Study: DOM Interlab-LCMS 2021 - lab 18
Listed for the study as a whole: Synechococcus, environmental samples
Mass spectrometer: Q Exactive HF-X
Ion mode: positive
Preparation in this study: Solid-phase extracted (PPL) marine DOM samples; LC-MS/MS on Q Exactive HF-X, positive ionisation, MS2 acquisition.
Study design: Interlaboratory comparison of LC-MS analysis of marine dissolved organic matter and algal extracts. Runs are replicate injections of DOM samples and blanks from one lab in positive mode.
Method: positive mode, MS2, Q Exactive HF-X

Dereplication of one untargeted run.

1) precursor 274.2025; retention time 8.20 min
S, 50-100%: 225.1486 [C13H21O3+ (CH7NO lost)]
M, 15-50%: 197.1537 [C12H21O2+ (C2H7NO2 lost)]
W, 0-15%: 81.0705 [C6H9+],95.0861 [C7H11+],107.0859 [C8H11+],111.0444 [C6H7O2+],119.0859 [C9H11+],121.1015 [C9H13+],125.0964 [C8H13O+],133.1013,145.1013 [C11H13+],157.1013 [C12H13+],159.0804,159.1170 [C12H15+],161.1325 [C12H17+],165.0911,167.1432 [C11H19O+],171.1170 [C13H15+],173.0963,179.1432,185.0962,187.1119,195.1380,198.1571,199.1120,201.0912,201.1275,213.0912,213.1276,215.1069,215.1431,223.1331,226.1520,229.1228,241.1436,255.1380
Assignment: C14H28NO4+; most likely C14H24O4 as [M+NH4]+. No structure assigned.

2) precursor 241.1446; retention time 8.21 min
S, 50-100%: 193.1225 [C12H17O2+ (CH4O2 lost)]
M, 15-50%: 147.1169 [C11H15+ (C2H6O4 lost)],165.1275 [C11H17O+ (C2H4O3 lost)],167.1431 [C11H19O+ (C2H2O3 lost)],175.1119 [C12H15O+ (CH6O3 lost)],211.1330 [C12H19O3+ (CH2O lost)],225.1486,229.1436
W, 0-15%: 81.0705 [C6H9+],83.0497 [C5H7O+],93.0704 [C7H9+],95.0860 [C7H11+],97.0653 [C6H9O+],105.0703 [C8H9+],107.0859 [C8H11+],111.0444 [C6H7O2+],119.0858 [C9H11+],121.1014 [C9H13+],123.0807 [C8H11O+],123.1171 [C9H15+],133.1013 [C10H13+],145.1013 [C11H13+ (C2H8O4 lost)],149.1326 [C11H17+ (C2H4O4 lost)],157.1014 [C12H13+ (CH8O4 lost)],159.1170 [C12H15+ (CH6O4 lost)],177.1276 [C12H17O+ (CH2O2 + H2O lost)],183.1170,195.1380 [C12H19O2+ (CH2O2 lost)],197.1326,197.1536 [C12H21O2+ (CO2 lost)],205.1226 [C13H17O2+ (2 H2O lost)],213.1276,221.1539,223.1330 [C13H19O3+ (H2O lost)],239.1433,241.1437 [C13H21O4+ (precursor)]
Assignment: Ion formula C13H21O4+; adduct and structure open.

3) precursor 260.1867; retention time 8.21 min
S, 50-100%: 193.1225 [C12H17O2+ (CH9NO2 lost)]
M, 15-50%: 147.1169 [C11H15+],165.1275 [C11H17O+ (C2H9NO3 lost)],211.1330 [C12H19O3+ (CH7NO lost)],225.1487 [C13H21O3+ (H2O + NH3 lost)],229.1435 [C12H21O4+ (CH5N lost)],243.1592 [C13H23O4+ (NH3 lost)]
W, 0-15%: 105.0704,119.0858 [C9H11+],123.1171,131.0857,133.1013,145.1013,148.1202,157.1013 [C12H13+],159.0805,159.1170,171.1169 [C13H15+ (H11NO4 lost)],173.0962,175.1119 [C12H15O+ (CH11NO3 lost)],185.0963,185.1326,187.1118,194.1258,197.1537 [C12H21O2+ (CH5NO2 lost)],199.0754,199.1119,199.1482,201.0912,201.1276,203.1067,215.1434,226.1519,230.1469,241.1223,244.1622
Assignment: Ion formula C13H26NO4+; adduct and structure open.

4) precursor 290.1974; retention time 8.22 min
S, 50-100%: 241.1434 [C13H21O4+ (CH7NO lost)]
M, 15-50%: 111.0444 [C6H7O2+],159.1169 [C12H15+],167.1432 [C11H19O+],187.1119 [C13H15O+],195.1381 [C12H19O2+ (C2H9NO3 lost)],205.1225 [C13H17O2+ (CH11NO3 lost)],223.1329 [C13H19O3+ (CH9NO2 lost)],229.1223,231.1019,231.1380,255.1592 [C14H23O4+ (H2O + NH3 lost)]
W, 0-15%: 81.0705 [C6H9+],145.1012 [C11H13+],157.1013 [C12H13+],159.0805 [C11H11O+],169.1014,171.1170 [C13H15+],173.0961 [C12H13O+],185.0963,185.1325,189.0910,201.1276 [C14H17O+ (H11NO4 lost)],203.1067,213.1277,215.1068,217.1226,229.0863,242.1467,243.1376,245.1537,257.1171,259.1328,271.1332,271.1691,273.1486
Assignment: C14H28NO5+; most likely C14H24O5 as [M+NH4]+. No structure assigned.

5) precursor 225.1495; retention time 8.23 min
S, 50-100%: 193.1225 [C12H17O2+ (CH4O lost)],225.1486 [C13H21O3+ (precursor)]
M, 15-50%: 147.1169 [C11H15+ (C2H6O3 lost)],165.1276 [C11H17O+ (C2H4O2 lost)],197.1537 [C12H21O2+ (CO lost)]
W, 0-15%: 57.0343 [C3H5O+],67.0549 [C5H7+],79.0549 [C6H7+],81.0705 [C6H9+],83.0498 [C5H7O+],85.0653 [C5H9O+],91.0547 [C7H7+],93.0703 [C7H9+],95.0861 [C7H11+],97.0653 [C6H9O+],105.0703 [C8H9+],107.0859 [C8H11+],109.0652 [C7H9O+],109.1015 [C8H13+],111.0444 [C6H7O2+],115.0756 [C6H11O2+],119.0859 [C9H11+],121.1014 [C9H13+],125.0964 [C8H13O+],131.0857 [C10H11+ (C3H10O3 lost)],133.1013 [C10H13+ (C3H8O3 lost)],148.1203,149.0963 [C10H13O+ (C3H8O2 lost)],161.1326 [C12H17+ (CH2O2 + H2O lost)],166.1310,175.1118 [C12H15O+ (CH6O2 lost)],179.1433 [C12H19O+ (CH2O2 lost)],194.1258,198.1572,206.1541,207.1379 [C13H19O2+ (H2O lost)]
Assignment: Ion formula C13H21O3+; adduct and structure open. May be an in-source fragment of 1.

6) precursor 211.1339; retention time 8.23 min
S, 50-100%: 165.1275 [C11H17O+ (CH2O2 lost)],193.1224 [C12H17O2+ (H2O lost)]
M, 15-50%: 147.1169 [C11H15+ (CH2O2 + H2O lost)],211.1330 [C12H19O3+ (precursor)]
W, 0-15%: 67.0549 [C5H7+],69.0706 [C5H9+],81.0705 [C6H9+],83.0861 [C6H11+],91.0547 [C7H7+],93.0704 [C7H9+],95.0860 [C7H11+],97.0653 [C6H9O+],105.0703 [C8H9+],107.0859 [C8H11+],109.0651 [C7H9O+],109.1016 [C8H13+],119.0858 [C9H11+ (C3H8O3 lost)],121.1015 [C9H13+ (C3H6O3 lost)],123.1171 [C9H15+ (C3H4O3 lost)],133.1013 [C10H13+ (C2H6O3 lost)],137.0962 [C9H13O+ (C3H6O2 lost)],149.0962 [C10H13O+ (C2H6O2 lost)],149.1326 [C11H17+ (CH2O3 lost)],151.1118 [C10H15O+ (C2H4O2 lost)],157.1012 [C12H13+ (3 H2O lost)],166.1308,166.1591,169.1015,175.1119 [C12H15O+ (2 H2O lost)],175.1482,179.1067 [C11H15O2+ (CH4O lost)],183.1171,194.1258,209.0963,209.1327,209.1536
Assignment: Ion formula C12H19O3+; adduct and structure open.

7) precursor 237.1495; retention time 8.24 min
S, 50-100%: 237.1483 [C14H21O3+ (precursor)]
M, 15-50%: 95.0860 [C7H11+],107.0859 [C8H11+],111.0444 [C6H7O2+],125.0599 [C7H9O2+],167.1431 [C11H19O+ (C3H2O2 lost)],175.1120 [C12H15O+ (C2H6O2 lost)],177.0912 [C11H13O2+ (C3H8O lost)],177.1275 [C12H17O+ (C2H4O2 lost)],179.0855,191.1431 [C13H19O+ (CH2O2 lost)],201.1275 [C14H17O+ (2 H2O lost)],219.1381 [C14H19O2+ (H2O lost)],235.1328
W, 0-15%: 81.0705 [C6H9+],93.0704 [C7H9+],97.0653 [C6H9O+],109.0652 [C7H9O+],109.1015 [C8H13+],119.0858 [C9H11+],121.1014 [C9H13+],131.0857 [C10H11+],133.1013 [C10H13+],135.0805 [C9H11O+],149.0962 [C10H13O+ (C4H8O2 lost)],153.0911 [C9H13O2+ (C5H8O lost)],159.1169 [C12H15+ (C2H6O3 lost)],161.0961 [C11H13O+ (C3H8O2 lost)],163.0753 [C10H11O2+ (C4H10O lost)],173.1326 [C13H17+ (CH2O2 + H2O lost)],179.1066 [C11H15O2+ (C3H6O lost)],203.1067 [C13H15O2+ (CH6O lost)],205.0862,221.1535,235.1479,235.1692
Assignment: Ion formula C14H21O3+; adduct and structure open.

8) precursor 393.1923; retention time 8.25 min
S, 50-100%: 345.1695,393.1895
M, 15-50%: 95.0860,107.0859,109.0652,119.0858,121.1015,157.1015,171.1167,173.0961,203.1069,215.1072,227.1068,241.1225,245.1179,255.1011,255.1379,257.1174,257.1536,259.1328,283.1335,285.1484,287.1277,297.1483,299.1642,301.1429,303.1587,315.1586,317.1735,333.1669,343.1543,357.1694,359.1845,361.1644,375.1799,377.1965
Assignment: Not annotated.

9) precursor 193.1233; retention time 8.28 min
S, 50-100%: 147.1169 [C11H15+ (CH2O2 lost)],193.1224 [C12H17O2+ (precursor)]
M, 15-50%: 105.0703 [C8H9+ (C4H8O2 lost)],119.0858 [C9H11+ (C3H6O2 lost)],121.1014 [C9H13+ (C3H4O2 lost)],133.1013 [C10H13+ (C2H4O2 lost)],163.1119 [C11H15O+ (CH2O lost)],165.1275 [C11H17O+ (CO lost)],175.1119 [C12H15O+ (H2O lost)],191.1067
W, 0-15%: 67.0549 [C5H7+],79.0548 [C6H7+],81.0705 [C6H9+],85.0654 [C5H9O+],91.0547 [C7H7+],93.0704 [C7H9+],95.0860 [C7H11+ (C5H6O2 lost)],97.0653 [C6H9O+ (C6H8O lost)],107.0859 [C8H11+ (C4H6O2 lost)],109.0652 [C7H9O+ (C5H8O lost)],119.0494 [C8H7O+ (C4H10O lost)],123.0807 [C8H11O+ (C4H6O lost)],125.0598 [C7H9O2+ (C5H8 lost)],131.0856 [C10H11+ (C2H6O2 lost)],133.0649 [C9H9O+ (C3H8O lost)],135.0805 [C9H11O+ (C3H6O lost)],135.1169 [C10H15+ (C2H2O2 lost)],137.0960 [C9H13O+ (C3H4O lost)],145.1013 [C11H13+ (CH4O2 lost)],147.0805 [C10H11O+ (C2H6O lost)],148.1203,149.0962 [C10H13O+ (C2H4O lost)],151.0755 [C9H11O2+ (C3H6 lost)],151.1118 [C10H15O+ (C2H2O lost)],175.1483,191.1431
Assignment: Ion formula C12H17O2+; adduct and structure open.

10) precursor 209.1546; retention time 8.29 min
S, 50-100%: 111.0444 [C6H7O2+ (C7H14 lost)],125.0599 [C7H9O2+ (C6H12 lost)],209.1535 [C13H21O2+ (precursor)]
M, 15-50%: 107.0859 [C8H11+],121.1014 [C9H13+ (C4H8O2 lost)],135.1169 [C10H15+ (C3H6O2 lost)],149.0961 [C10H13O+ (C3H8O lost)],151.1118 [C10H15O+ (C3H6O lost)],163.1117 [C11H15O+ (C2H6O lost)],169.1223 [C10H17O2+ (C3H4 lost)],191.1430 [C13H19O+ (H2O lost)],193.1224 [C12H17O2+ (CH4 lost)]
W, 0-15%: 57.0342 [C3H5O+],67.0549 [C5H7+],71.0497 [C4H7O+],81.0705 [C6H9+],84.9602,85.0653 [C5H9O+],93.0704 [C7H9+],95.0496 [C6H7O+],95.0861 [C7H11+],97.0653 [C6H9O+],105.0703 [C8H9+],109.0651 [C7H9O+],109.1015 [C8H13+],119.0858 [C9H11+ (C4H10O2 lost)],123.0807 [C8H11O+ (C5H10O lost)],126.0632,133.1013 [C10H13+ (C3H8O2 lost)],135.0806 [C9H11O+ (C4H10O lost)],137.0961 [C9H13O+ (C4H8O lost)],147.1169 [C11H15+ (C2H6O2 lost)],149.1325 [C11H17+ (C2H4O2 lost)],165.1275 [C11H17O+ (C2H4O lost)],181.1012,191.1068
Assignment: Ion formula C13H21O2+; adduct and structure open.

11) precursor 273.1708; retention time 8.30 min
S, 50-100%: 163.1117 [C11H15O+]
M, 15-50%: 111.0443 [C6H7O2+],121.1014 [C9H13+],125.0599 [C7H9O2+],135.1169 [C10H15+],145.1012 [C11H13+],191.1067 [C12H15O2+ (C2H10O3 lost)],195.1380 [C12H19O2+ (C2H6O3 lost)],209.1173 [C12H17O3+ (C2H8O2 lost)],241.1434 [C13H21O4+ (CH4O lost)],271.1877
W, 0-15%: 67.0549 [C5H7+],79.0549 [C6H7+],81.0705 [C6H9+],85.0653 [C5H9O+],97.0653 [C6H9O+],107.0858 [C8H11+],119.0858 [C9H11+],143.0704 [C7H11O3+],157.1014 [C12H13+],159.1167 [C12H15+],164.1151,171.1169 [C13H15+],173.0964 [C12H13O+],185.0963 [C13H13O+ (CH12O4 lost)],185.1326,187.1117 [C13H15O+ (CH10O4 lost)],196.1414,199.1118,213.0911,213.1276,215.1069,225.1487 [C13H21O3+ (CH4O2 lost)],229.1225,255.1376,271.1695
Assignment: C14H25O5+; most likely C14H24O5 as [M+H]+. No structure assigned.

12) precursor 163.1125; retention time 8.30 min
S, 50-100%: 163.1117 [C11H15O+ (precursor)]
M, 15-50%: 135.1169 [C10H15+ (CO lost)],145.1012 [C11H13+ (H2O lost)]
W, 0-15%: 67.0549 [C5H7+ (C6H8O lost)],69.0705 [C5H9+ (C6H6O lost)],79.0548 [C6H7+ (C5H8O lost)],81.0705 [C6H9+ (C5H6O lost)],82.0144,83.0497 [C5H7O+ (C6H8 lost)],85.0654 [C5H9O+ (C6H6 lost)],91.0548 [C7H7+ (C4H8O lost)],93.0704 [C7H9+ (C4H6O lost)],95.0496 [C6H7O+ (C5H8 lost)],95.0860 [C7H11+ (C4H4O lost)],97.0653 [C6H9O+ (C5H6 lost)],100.0247,105.0339 [C7H5O+ (C4H10 lost)],105.0703 [C8H9+ (C3H6O lost)],107.0495 [C7H7O+ (C4H8 lost)],107.0859 [C8H11+ (C3H4O lost)],109.0652 [C7H9O+ (C4H6 lost)],117.0701 [C9H9+ (C2H6O lost)],119.0858 [C9H11+ (C2H4O lost)],120.0891,121.0651 [C8H9O+ (C3H6 lost)],121.1014 [C9H13+ (C2H2O lost)],123.0806 [C8H11O+ (C3H4 lost)],133.0649 [C9H9O+ (C2H6 lost)],133.1013 [C10H13+ (CH2O lost)],135.0805 [C9H11O+ (C2H4 lost)],136.1201,145.0649,146.1045,147.1169,161.0961,161.1325
Assignment: Ion formula C11H15O+; adduct and structure open.

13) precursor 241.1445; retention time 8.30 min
S, 50-100%: 111.0444 [C6H7O2+],125.0599 [C7H9O2+],163.1117 [C11H15O+ (C2H6O3 lost)]
M, 15-50%: 121.1014 [C9H13+],135.1169 [C10H15+],191.1067 [C12H15O2+ (CH6O2 lost)],193.1224 [C12H17O2+ (CH4O2 lost)],209.1173 [C12H17O3+ (CH4O lost)],241.1435 [C13H21O4+ (precursor)]
W, 0-15%: 67.0549 [C5H7+],69.0705 [C5H9+],79.0548 [C6H7+],81.0705 [C6H9+],85.0654 [C5H9O+],93.0704 [C7H9+],95.0860 [C7H11+],97.0652 [C6H9O+],107.0860 [C8H11+],111.0808 [C7H11O+],119.0856 [C9H11+],143.0703 [C7H11O3+ (C6H10O lost)],145.1012 [C11H13+ (C2H8O4 lost)],147.1169 [C11H15+ (C2H6O4 lost)],164.1151,165.1273 [C11H17O+ (C2H4O3 lost)],181.1013,181.1224 [C11H17O2+ (C2H4O2 lost)],183.1170,195.1171,195.1381 [C12H19O2+ (CH2O2 lost)],197.1327,199.1120,205.1224 [C13H17O2+ (2 H2O lost)],213.1275,229.1436,239.1427
Assignment: Ion formula C13H21O4+; adduct and structure open.

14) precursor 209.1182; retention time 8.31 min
S, 50-100%: 111.0444 [C6H7O2+ (C6H10O lost)],125.0599 [C7H9O2+ (C5H8O lost)],209.1171 [C12H17O3+ (precursor)]
M, 15-50%: 84.9603,95.0496 [C6H7O+],107.0859 [C8H11+],119.0858 [C9H11+ (C3H6O3 lost)],121.1014 [C9H13+ (C3H4O3 lost)],133.1012 [C10H13+ (C2H4O3 lost)],135.1170 [C10H15+ (C2H2O3 lost)],147.1169 [C11H15+ (CH2O3 lost)],149.0962 [C10H13O+ (C2H4O2 lost)],151.1118 [C10H15O+ (C2H2O2 lost)],163.1118 [C11H15O+ (CH2O2 lost)],169.1223,181.1013,191.1431,207.1017,207.1168,207.1381
W, 0-15%: 81.0705 [C6H9+],93.0704 [C7H9+],95.0860 [C7H11+],105.0702 [C8H9+],109.0651 [C7H9O+],109.1015 [C8H13+],123.0807 [C8H11O+ (C4H6O2 lost)],135.0805 [C9H11O+ (C3H6O2 lost)],137.0961 [C9H13O+ (C3H4O2 lost)],145.1013 [C11H13+ (CH2O2 + H2O lost)],147.0805 [C10H11O+ (C2H6O2 lost)],149.0599 [C9H9O2+ (C3H8O lost)],149.1325,161.1324,191.1068 [C12H15O2+ (H2O lost)],193.1224
Assignment: Ion formula C12H17O3+; adduct and structure open.

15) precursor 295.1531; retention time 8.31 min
S, 50-100%: 295.1519 [C14H24NaO5+ (precursor)]
W, 0-15%: 95.0860 [C7H11+],105.0704 [C8H9+],107.0859 [C8H11+],109.0652 [C7H9O+],109.1016 [C8H13+],119.0858 [C9H11+],121.1014 [C9H13+],123.0807 [C8H11O+],131.0859 [C10H11+],133.1014 [C10H13+],145.1012 [C11H13+],149.0961 [C10H13O+],157.1013 [C12H13+],159.1170 [C12H15+],161.0962 [C11H13O+],173.0963 [C12H13O+],175.0756 [C11H11O2+],175.1119 [C12H15O+],187.1117 [C13H15O+],189.0913 [C12H13O2+],203.1067 [C13H15O2+ (CH9NaO3 lost)],217.1224 [C14H17O2+ (H7NaO3 lost)],235.1116,235.1329 [C14H19O3+ (H5NaO2 lost)],235.1482,237.1273,249.1275,263.1281,263.1642,267.1381,277.1434 [C14H22NaO4+ (H2O lost)],277.1799,293.1375,293.1538,293.1739
Assignment: C14H24NaO5+; most likely C14H24O5 as [M+Na]+. No structure assigned. This ion alone may not settle the call.

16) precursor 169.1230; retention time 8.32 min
S, 50-100%: 81.0705 [C6H9+ (C4H8O2 lost)],123.1171 [C9H15+ (CH2O2 lost)]
M, 15-50%: 55.0550 [C4H7+],67.0549 [C5H7+],71.0498 [C4H7O+ (C6H10O lost)],83.0861 [C6H11+ (C4H6O2 lost)],93.0704 [C7H9+ (C3H8O2 lost)],109.0652 [C7H9O+ (C3H8O lost)],111.0808 [C7H11O+ (C3H6O lost)],133.1013 [C10H13+ (2 H2O lost)],169.1223 [C10H17O2+ (precursor)]
W, 0-15%: 57.0342 [C3H5O+],59.0499 [C3H7O+],69.0706 [C5H9+],79.0548 [C6H7+ (C4H10O2 lost)],82.0738,85.0654 [C5H9O+ (C5H8O lost)],91.0548 [C7H7+ (C3H10O2 lost)],95.0860 [C7H11+ (C3H6O2 lost)],97.1017 [C7H13+ (C3H4O2 lost)],101.0060,105.0703 [C8H9+ (C2H8O2 lost)],107.0859 [C8H11+ (C2H6O2 lost)],109.1015 [C8H13+ (C2H4O2 lost)],121.1014 [C9H13+ (CH4O2 lost)],123.0807 [C8H11O+ (C2H6O lost)],124.1203,127.1118 [C8H15O+ (C2H2O lost)],128.9510,134.1045,141.0699,143.0855,151.1118 [C10H15O+ (H2O lost)],167.0703,167.0858,167.1067
Assignment: Ion formula C10H17O2+; adduct and structure open.

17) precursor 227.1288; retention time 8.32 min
S, 50-100%: 153.0910 [C9H13O2+ (C3H6O2 lost)]
M, 15-50%: 95.0860 [C7H11+],109.1016 [C8H13+],121.1014 [C9H13+],125.0963 [C8H13O+],147.1169 [C11H15+ (CH4O4 lost)],149.0962 [C10H13O+ (C2H6O3 lost)],175.1482,193.1224,225.1487,225.1962,227.1280 [C12H19O4+ (precursor)]
W, 0-15%: 81.0705 [C6H9+],83.0861 [C6H11+],93.0704 [C7H9+],95.0497 [C6H7O+],97.1016 [C7H13+],100.1125,105.0703 [C8H9+],107.0859 [C8H11+],111.0808 [C7H11O+],119.0858 [C9H11+],123.0806 [C8H11O+],133.1012 [C10H13+ (C2H6O4 lost)],151.1118 [C10H15O+ (C2H4O3 lost)],154.0943,157.1014,165.1273 [C11H17O+ (CH2O3 lost)],169.1013,175.1118,181.1223 [C11H17O2+ (CH2O2 lost)],183.1170,185.0962,193.1588,199.1118,225.1276
Assignment: C12H19O4+; most likely C12H18O4 as [M+H]+. No structure assigned.

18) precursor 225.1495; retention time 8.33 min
S, 50-100%: 147.1169 [C11H15+ (C2H6O3 lost)],153.0910 [C9H13O2+ (C4H8O lost)],193.1224 [C12H17O2+ (CH4O lost)],225.1485 [C13H21O3+ (precursor)]
M, 15-50%: 95.0860 [C7H11+],100.1125,105.0703 [C8H9+],107.0859 [C8H11+],109.1015 [C8H13+],119.0857 [C9H11+],121.1014 [C9H13+],123.0806 [C8H11O+],125.0963 [C8H13O+],133.1012 [C10H13+ (C3H8O3 lost)],149.0962 [C10H13O+ (C3H8O2 lost)],151.1118 [C10H15O+ (C3H6O2 lost)],165.0911 [C10H13O2+ (C3H8O lost)],165.1275 [C11H17O+ (C2H4O2 lost)],175.1118 [C12H15O+ (CH6O2 lost)],183.1170,197.0962,207.1380 [C13H19O2+ (H2O lost)],223.1313
W, 0-15%: 81.0704 [C6H9+],93.0704 [C7H9+],95.0496 [C6H7O+],109.0651 [C7H9O+],157.1013 [C12H13+ (CH8O3 lost)],163.1118 [C11H15O+ (C2H6O2 lost)],169.1012,181.1014,193.0861,194.1257,197.1326,223.1118,223.1481
Assignment: C13H21O3+; most likely C13H20O3 as [M+H]+. No structure assigned.
